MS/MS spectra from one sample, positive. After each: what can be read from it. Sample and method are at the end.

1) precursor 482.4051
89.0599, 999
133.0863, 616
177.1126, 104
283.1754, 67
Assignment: Ion C25H56NO7+, likely [M+NH4]+ of C25H52O7; structure open. Elutes at 403 s.
Chance of each structure for C25H52O7 [M+NH4]+: 0.28 CCCCCCCCCCCCCOCCOCCOCCOCCOCCOCCO; 0.06 CCCCCCCCCCCC(C)OCCOCCOCCOCCOCCOCCO (in silico); 0.66 none of these
Fragment ions: 283.1754 C12H27O7+

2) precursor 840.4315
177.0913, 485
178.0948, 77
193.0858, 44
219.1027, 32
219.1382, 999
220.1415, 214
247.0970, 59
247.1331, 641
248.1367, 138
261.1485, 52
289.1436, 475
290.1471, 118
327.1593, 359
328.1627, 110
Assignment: No annotation. Elutes at 407 s.

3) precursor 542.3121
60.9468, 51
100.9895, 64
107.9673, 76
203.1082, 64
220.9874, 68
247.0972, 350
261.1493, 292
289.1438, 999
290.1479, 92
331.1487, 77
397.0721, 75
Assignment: Not annotated. Elutes at 401 s.

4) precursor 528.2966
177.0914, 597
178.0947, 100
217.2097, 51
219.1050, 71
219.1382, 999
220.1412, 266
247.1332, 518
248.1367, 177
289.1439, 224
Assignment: No confident match or formula. Elutes at 408 s.

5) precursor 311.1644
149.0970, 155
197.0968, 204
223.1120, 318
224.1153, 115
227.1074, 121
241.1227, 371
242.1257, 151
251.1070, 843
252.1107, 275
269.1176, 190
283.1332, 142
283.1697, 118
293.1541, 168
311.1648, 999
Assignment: The ion is C20H23O3+. Elutes at 403 s.
Fragment ions: 311.1648 C20H23O3+ precursor; 293.1541 C20H21O2+ loss of H2O; 283.1697 C19H23O2+ loss of CO; 283.1332 C18H19O3+ loss of C2H4; 269.1176 C17H17O3+ loss of C3H6; 251.1070 C17H15O2+ loss of C3H8O; 241.1227 C16H17O2+ loss of C4H6O; 227.1074 C15H15O2+ loss of C5H8O; 223.1120 C16H15O+ loss of C4H8O2; 197.0968 C14H13O+; 149.0970 C10H13O+

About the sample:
Organism: Homo sapiens
MS platform: Q Exactive
Material: tooth crown (enamel and dentin)
Method: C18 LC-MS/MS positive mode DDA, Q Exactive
Treatment: peroxymonosulfate bleaching
Data set: phase 3 300 human teeth samples
Keywords: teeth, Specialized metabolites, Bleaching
